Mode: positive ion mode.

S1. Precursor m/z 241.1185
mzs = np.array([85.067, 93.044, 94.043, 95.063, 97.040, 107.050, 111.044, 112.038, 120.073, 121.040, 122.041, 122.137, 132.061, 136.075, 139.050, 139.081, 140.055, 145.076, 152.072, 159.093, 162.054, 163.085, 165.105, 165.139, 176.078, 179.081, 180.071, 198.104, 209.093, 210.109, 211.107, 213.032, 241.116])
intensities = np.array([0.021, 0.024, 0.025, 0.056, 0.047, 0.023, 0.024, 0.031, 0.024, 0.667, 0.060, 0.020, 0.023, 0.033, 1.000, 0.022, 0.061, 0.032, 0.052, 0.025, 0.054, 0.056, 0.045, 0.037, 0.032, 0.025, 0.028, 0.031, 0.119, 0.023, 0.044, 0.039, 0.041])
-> C11H17N2O4+; most likely C11H16N2O4 as [M+H]+. No structure assigned. Confidence 0.91. Eluted at 27 s.
Peak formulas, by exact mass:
97.040 = C4H5N2O+
121.040 = C6H5N2O+
139.050 = C6H7N2O2+
162.054 = C9H8NO2+ (C2H9NO2 lost)
211.107 = C10H15N2O3+ (CH2O lost)
241.116 = C11H17N2O4+ precursor

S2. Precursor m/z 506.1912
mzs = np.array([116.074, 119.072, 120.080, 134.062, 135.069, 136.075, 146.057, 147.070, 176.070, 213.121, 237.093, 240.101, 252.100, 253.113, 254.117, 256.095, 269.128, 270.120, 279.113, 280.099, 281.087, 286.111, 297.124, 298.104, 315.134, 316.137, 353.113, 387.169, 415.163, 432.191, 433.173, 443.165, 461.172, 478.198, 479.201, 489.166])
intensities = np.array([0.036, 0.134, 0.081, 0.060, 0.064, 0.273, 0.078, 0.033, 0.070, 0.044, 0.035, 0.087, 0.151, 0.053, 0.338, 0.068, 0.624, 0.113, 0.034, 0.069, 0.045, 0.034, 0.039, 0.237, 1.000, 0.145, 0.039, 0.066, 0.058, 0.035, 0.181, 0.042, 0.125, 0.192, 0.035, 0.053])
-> C27H28N3O7+; most likely C27H27N3O7 as [M+H]+. No structure assigned. Class: Carboxylic acids and derivatives. Confidence 0.97. Eluted at 161 s.
Peak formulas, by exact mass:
119.072 = C8H9N+•
120.080 = C8H10N+
136.075 = C8H10NO+
176.070 = C10H10NO2+
240.101 = C15H14NO2+
252.100 = C13H16O5+•
254.117 = C16H16NO2+
256.095 = C15H14NO3+
269.128 = C16H17N2O2+
270.120 = C12H18N2O5+•
298.104 = C12H16N3O6+
315.134 = C17H19N2O4+
387.169 = C24H23N2O3+
415.163 = C25H23N2O4+ (C2H5NO3 lost)
433.173 = C25H25N2O5+ (C2H3NO2 lost)
461.172 = C26H25N2O6+ (CH3NO lost)
478.198 = C26H28N3O6+ (CO lost)
489.166 = C27H25N2O7+ (NH3 lost)
Ranked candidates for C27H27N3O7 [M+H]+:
NC1Cc2ccc(O)c(c2)Oc2ccc(cc2)CC(C(=O)O)NC(=O)C(Cc2ccc(O)cc2)NC1=O (in silico): 0.14
NC1Cc2ccc(cc2)Oc2cc(ccc2O)CC(C(=O)O)N=C(O)C(Cc2ccc(O)cc2)N=C1O (in silico): 0.03
not listed: 0.83

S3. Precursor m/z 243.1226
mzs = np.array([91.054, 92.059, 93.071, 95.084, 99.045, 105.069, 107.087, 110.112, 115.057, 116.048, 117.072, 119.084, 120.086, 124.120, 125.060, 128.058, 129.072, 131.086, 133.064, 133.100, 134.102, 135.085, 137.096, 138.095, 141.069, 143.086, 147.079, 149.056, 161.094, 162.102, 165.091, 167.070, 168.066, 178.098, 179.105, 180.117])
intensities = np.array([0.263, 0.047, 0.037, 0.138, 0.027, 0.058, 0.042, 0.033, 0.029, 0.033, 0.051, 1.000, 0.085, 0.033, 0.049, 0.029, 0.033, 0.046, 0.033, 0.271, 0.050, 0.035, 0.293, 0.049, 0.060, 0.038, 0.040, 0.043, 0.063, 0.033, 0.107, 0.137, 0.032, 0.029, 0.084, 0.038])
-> Composition C12H19O5+; not identified further. Another ion of the same compound would help confirm this. Confidence 0.98. Eluted at 177 s.
Peak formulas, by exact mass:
91.054 = C7H7+
105.069 = C8H9+
119.084 = C9H11+
133.100 = C10H13+
137.096 = C9H13O+
141.069 = C11H9+
165.091 = C10H13O2+ (C2H6O3 lost)
167.070 = C9H11O3+ (C3H8O2 lost)
179.105 = C11H15O2+ (CH2O2 + H2O lost)

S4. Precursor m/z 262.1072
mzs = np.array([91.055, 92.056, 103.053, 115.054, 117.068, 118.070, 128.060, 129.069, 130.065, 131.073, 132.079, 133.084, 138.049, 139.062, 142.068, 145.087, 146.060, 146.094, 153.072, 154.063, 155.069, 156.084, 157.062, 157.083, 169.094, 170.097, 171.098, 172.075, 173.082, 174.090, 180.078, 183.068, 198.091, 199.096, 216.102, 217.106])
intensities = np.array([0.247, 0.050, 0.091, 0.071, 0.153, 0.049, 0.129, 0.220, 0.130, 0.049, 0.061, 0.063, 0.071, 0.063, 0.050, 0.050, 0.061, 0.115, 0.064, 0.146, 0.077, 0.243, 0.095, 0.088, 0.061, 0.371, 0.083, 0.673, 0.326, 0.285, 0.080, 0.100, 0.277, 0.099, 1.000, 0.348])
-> Composition C14H16NO4+; not identified further. Confidence 0.99. Eluted at 221 s.
Peak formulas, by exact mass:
103.053 = C8H7+
115.054 = C9H7+
129.069 = C10H9+
130.065 = C9H8N+
146.060 = C9H8NO+
170.097 = C12H12N+ (C2H4O4 lost)
172.075 = C11H10NO+ (C3H6O3 lost)
198.091 = C13H12NO+ (CH2O2 + H2O lost)
216.102 = C13H14NO2+ (CH2O2 lost)

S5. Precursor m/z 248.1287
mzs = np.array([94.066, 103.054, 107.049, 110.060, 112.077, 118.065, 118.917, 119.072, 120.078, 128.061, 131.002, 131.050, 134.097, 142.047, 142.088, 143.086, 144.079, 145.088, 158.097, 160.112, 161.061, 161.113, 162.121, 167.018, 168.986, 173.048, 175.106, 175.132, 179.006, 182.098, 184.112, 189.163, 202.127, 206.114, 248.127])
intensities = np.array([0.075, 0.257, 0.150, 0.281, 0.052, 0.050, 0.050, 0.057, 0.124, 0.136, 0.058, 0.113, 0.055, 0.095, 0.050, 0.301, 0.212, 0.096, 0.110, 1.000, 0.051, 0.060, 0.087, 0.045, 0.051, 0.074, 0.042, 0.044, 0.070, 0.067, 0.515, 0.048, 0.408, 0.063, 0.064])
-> C14H18NO3+; most likely C14H17NO3 as [M+H]+. No structure assigned. Class: Carboxylic acids and derivatives. Confidence 0.90. Eluted at 253 s.
Peak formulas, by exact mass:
94.066 = C6H8N+
103.054 = C8H7+
107.049 = C7H7O+
110.060 = C6H8NO+
118.065 = C8H8N+
128.061 = C10H8+•
131.050 = C9H7O+
134.097 = C9H12N+
143.086 = C11H11+
158.097 = C11H12N+ (C3H6O3 lost)
160.112 = C11H14N+ (C3H4O3 lost)
184.112 = C13H14N+ (CH2O2 + H2O lost)
248.127 = C14H18NO3+ precursor
Ranked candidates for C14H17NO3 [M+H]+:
2-(4-oxopent-2-en-2-ylamino)-3-phenylpropanoic acid, CC(=O)C=C(C)NC(Cc1ccccc1)C(=O)O: 0.44
not listed: 0.56

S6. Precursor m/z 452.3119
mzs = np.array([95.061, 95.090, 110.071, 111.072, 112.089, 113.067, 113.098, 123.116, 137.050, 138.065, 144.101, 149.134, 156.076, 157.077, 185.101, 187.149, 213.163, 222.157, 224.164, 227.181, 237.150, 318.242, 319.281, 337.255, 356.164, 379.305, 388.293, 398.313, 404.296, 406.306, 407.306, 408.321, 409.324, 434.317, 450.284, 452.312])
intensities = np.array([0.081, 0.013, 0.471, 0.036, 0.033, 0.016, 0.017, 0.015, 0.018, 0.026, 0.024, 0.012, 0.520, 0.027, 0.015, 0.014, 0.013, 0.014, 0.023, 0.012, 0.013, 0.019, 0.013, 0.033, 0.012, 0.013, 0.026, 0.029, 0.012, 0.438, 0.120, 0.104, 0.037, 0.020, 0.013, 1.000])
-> C24H42N3O5+; most likely C24H41N3O5 as [M+H]+. No structure assigned. Confidence 0.93. Eluted at 258 s.
Peak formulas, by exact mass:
95.061 = C5H7N2+
110.071 = C5H8N3+
144.101 = C7H14NO2+
156.076 = C6H10N3O2+
224.164 = C13H22NO2+
406.306 = C23H40N3O3+ (CH2O2 lost)
408.321 = C23H42N3O3+ (CO2 lost)
452.312 = C24H42N3O5+ precursor
Ranked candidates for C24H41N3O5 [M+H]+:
O=C(O)CCCCCCCCCCCCCCCCC(=O)NC(Cc1cnc[nH]1)C(=O)O (in silico): 0.12
O=C(CCCCCCCC1OC1CCCCCCCCO)NC(Cc1cnc[nH]1)C(=O)O (in silico): 0.04
not listed: 0.84

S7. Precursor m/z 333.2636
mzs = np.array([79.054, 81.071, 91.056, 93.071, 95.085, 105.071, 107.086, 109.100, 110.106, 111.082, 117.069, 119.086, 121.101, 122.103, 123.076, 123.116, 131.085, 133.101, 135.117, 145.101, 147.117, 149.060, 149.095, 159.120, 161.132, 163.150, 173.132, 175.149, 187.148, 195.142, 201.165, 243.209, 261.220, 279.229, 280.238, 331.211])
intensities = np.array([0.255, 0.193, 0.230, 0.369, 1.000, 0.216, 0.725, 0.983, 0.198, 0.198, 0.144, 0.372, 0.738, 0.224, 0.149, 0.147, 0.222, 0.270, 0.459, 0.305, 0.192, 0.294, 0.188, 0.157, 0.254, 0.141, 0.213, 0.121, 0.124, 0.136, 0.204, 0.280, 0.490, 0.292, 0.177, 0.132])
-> C18H37O5+; most likely C18H36O5 as [M+H]+. No structure assigned. Confidence 0.94. Eluted at 280 s.
Peak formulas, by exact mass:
79.054 = C6H7+
93.071 = C7H9+
95.085 = C7H11+
107.086 = C8H11+
109.100 = C8H13+
117.069 = C9H9+
119.086 = C9H11+
121.101 = C9H13+
123.116 = C9H15+
131.085 = C10H11+
133.101 = C10H13+
135.117 = C10H15+
145.101 = C11H13+
147.117 = C11H15+
149.095 = C10H13O+
161.132 = C12H17+
173.132 = C13H17+
261.220 = C18H29O+ (H8O4 lost)

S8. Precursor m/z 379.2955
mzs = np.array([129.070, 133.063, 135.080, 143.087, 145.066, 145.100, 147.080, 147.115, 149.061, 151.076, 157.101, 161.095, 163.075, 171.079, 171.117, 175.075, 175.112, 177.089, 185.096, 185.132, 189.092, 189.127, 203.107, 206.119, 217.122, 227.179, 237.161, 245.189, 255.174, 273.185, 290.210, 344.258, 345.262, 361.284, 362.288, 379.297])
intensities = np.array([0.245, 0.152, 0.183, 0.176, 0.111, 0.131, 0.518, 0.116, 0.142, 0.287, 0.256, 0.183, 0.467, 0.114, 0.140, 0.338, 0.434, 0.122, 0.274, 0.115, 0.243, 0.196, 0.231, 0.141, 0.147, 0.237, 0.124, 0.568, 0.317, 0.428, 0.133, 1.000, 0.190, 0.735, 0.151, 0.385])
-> Best ion formula, uncertain: C22H39N2O3+. Confidence 0.54. Eluted at 290 s.
Peak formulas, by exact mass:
129.070 = C10H9+
135.080 = C9H11O+
145.100 = C11H13+
147.080 = C10H11O+
151.076 = C9H11O2+
157.101 = C12H13+
161.095 = C11H13O+
163.075 = C10H11O2+
171.079 = C12H11O+
171.117 = C13H15+
175.075 = C11H11O2+
175.112 = C12H15O+
185.096 = C13H13O+
185.132 = C14H17+
189.127 = C13H17O+
203.107 = C13H15O2+
245.189 = C17H25O+
290.210 = C18H28NO2+ (C4H11NO lost)
344.258 = C22H34NO2+ (H2O + NH3 lost)
361.284 = C22H37N2O2+ (H2O lost)
379.297 = C22H39N2O3+ precursor

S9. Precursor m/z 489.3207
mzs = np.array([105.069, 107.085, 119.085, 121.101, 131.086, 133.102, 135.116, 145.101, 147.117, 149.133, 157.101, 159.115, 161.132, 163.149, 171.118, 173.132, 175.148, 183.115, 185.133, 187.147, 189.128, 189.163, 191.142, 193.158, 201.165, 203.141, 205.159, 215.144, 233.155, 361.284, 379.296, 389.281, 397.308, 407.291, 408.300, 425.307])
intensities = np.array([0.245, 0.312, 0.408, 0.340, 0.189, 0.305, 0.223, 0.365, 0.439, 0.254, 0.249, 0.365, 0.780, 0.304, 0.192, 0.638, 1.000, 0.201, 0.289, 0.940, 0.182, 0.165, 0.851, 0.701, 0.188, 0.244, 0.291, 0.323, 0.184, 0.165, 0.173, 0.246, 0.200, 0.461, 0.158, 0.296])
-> C29H45O6+; most likely C29H44O6 as [M+H]+. No structure assigned. Confidence 0.91. Eluted at 300 s.
Peak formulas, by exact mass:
105.069 = C8H9+
107.085 = C8H11+
119.085 = C9H11+
121.101 = C9H13+
131.086 = C10H11+
133.102 = C10H13+
135.116 = C10H15+
145.101 = C11H13+
147.117 = C11H15+
149.133 = C11H17+
157.101 = C12H13+
161.132 = C12H17+
163.149 = C12H19+
173.132 = C13H17+
175.148 = C13H19+
185.133 = C14H17+
189.163 = C14H21+
191.142 = C13H19O+
193.158 = C13H21O+
205.159 = C14H21O+
408.300 = C28H40O2+•
Ranked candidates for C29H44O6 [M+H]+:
CC1(C)CCC2(C(=O)O)CCC3=C(CCC4C3(C)CCC3C4(C)CC(O)C(O)C3(C)C(=O)O)C2C1: 0.16
not listed: 0.84

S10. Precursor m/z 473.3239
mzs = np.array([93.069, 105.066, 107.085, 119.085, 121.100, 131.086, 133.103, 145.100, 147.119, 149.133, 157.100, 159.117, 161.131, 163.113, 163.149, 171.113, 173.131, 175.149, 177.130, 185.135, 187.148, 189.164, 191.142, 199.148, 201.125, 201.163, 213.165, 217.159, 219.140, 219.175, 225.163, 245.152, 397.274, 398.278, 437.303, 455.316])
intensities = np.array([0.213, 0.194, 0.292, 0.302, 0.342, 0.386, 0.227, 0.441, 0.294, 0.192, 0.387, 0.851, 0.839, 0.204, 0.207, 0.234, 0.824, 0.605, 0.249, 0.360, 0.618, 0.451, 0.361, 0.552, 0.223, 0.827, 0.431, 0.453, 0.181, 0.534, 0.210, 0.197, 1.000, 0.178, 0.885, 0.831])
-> Composition C29H45O5+; not identified further. Confidence 1.00. Eluted at 307 s.
Peak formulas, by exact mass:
93.069 = C7H9+
107.085 = C8H11+
119.085 = C9H11+
131.086 = C10H11+
145.100 = C11H13+
149.133 = C11H17+
157.100 = C12H13+
159.117 = C12H15+
187.148 = C14H19+
189.164 = C14H21+
191.142 = C13H19O+
199.148 = C15H19+
201.163 = C15H21+
217.159 = C15H21O+
225.163 = C17H21+
397.274 = C26H37O3+ (C3H8O2 lost)
437.303 = C29H41O3+ (2 H2O lost)
455.316 = C29H43O4+ (H2O lost)

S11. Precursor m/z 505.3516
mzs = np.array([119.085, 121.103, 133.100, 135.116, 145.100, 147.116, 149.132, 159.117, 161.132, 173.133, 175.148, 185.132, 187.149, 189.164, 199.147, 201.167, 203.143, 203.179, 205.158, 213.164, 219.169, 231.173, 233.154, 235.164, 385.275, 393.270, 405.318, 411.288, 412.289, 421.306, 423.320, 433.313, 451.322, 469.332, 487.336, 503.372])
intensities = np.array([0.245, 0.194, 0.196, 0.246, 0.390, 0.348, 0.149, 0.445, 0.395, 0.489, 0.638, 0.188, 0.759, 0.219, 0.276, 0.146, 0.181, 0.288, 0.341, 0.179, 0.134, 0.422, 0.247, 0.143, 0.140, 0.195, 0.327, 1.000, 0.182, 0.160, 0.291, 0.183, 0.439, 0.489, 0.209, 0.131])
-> C30H49O6+; most likely C30H48O6 as [M+H]+. No structure assigned. Class: Prenol lipids. Confidence 0.90. Eluted at 320 s.
Peak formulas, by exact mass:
119.085 = C9H11+
133.100 = C10H13+
135.116 = C10H15+
145.100 = C11H13+
147.116 = C11H15+
149.132 = C11H17+
159.117 = C12H15+
161.132 = C12H17+
175.148 = C13H19+
185.132 = C14H17+
187.149 = C14H19+
189.164 = C14H21+
199.147 = C15H19+
203.143 = C14H19O+
203.179 = C15H23+
205.158 = C14H21O+
213.164 = C16H21+
233.154 = C15H21O2+
385.275 = C25H37O3+
411.288 = C27H39O3+ (C3H10O3 lost)
469.332 = C30H45O4+ (2 H2O lost)
Ranked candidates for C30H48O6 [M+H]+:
Myrianthic acid, CC1CCC2(C(=O)O)CCC3(C)C(=CCC4C5(C)CC(O)C(O)C(C)(CO)C5CCC43C)C2C1(C)O: 0.11
1,2,3,19-Tetrahydroxyurs-12-en-28-oic acid, CC1CCC2(C(=O)O)CCC3(C)C(=CCC4C5(C)C(O)C(O)C(O)C(C)(C)C5CCC43C)C2C1(C)O: 0.03
not listed: 0.86

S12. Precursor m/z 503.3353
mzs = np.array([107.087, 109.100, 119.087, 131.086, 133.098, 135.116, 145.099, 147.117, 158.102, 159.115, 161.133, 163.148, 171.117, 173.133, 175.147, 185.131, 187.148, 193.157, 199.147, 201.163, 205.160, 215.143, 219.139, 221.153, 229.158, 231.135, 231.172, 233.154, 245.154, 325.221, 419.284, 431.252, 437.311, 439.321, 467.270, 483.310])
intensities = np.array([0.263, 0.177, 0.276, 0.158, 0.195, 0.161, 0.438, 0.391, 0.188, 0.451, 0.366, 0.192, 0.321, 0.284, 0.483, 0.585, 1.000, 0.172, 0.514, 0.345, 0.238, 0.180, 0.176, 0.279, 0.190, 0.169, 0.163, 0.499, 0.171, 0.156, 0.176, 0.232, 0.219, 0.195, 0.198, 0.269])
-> C30H47O6+; most likely C30H46O6 as [M+H]+. No structure assigned. Confidence 0.87. Eluted at 332 s.
Peak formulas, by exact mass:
109.100 = C8H13+
131.086 = C10H11+
135.116 = C10H15+
147.117 = C11H15+
161.133 = C12H17+
163.148 = C12H19+
171.117 = C13H15+
173.133 = C13H17+
175.147 = C13H19+
185.131 = C14H17+
187.148 = C14H19+
199.147 = C15H19+
201.163 = C15H21+
215.143 = C15H19O+
221.153 = C14H21O2+
229.158 = C16H21O+
233.154 = C15H21O2+
439.321 = C29H43O3+ (CH2O2 + H2O lost)

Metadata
Organism: Mus musculus
Mass spectrometer: impact
Health: healthy
Material: caecum tissue
Method: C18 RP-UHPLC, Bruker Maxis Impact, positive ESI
Extract: methanol-water (1:1)
Data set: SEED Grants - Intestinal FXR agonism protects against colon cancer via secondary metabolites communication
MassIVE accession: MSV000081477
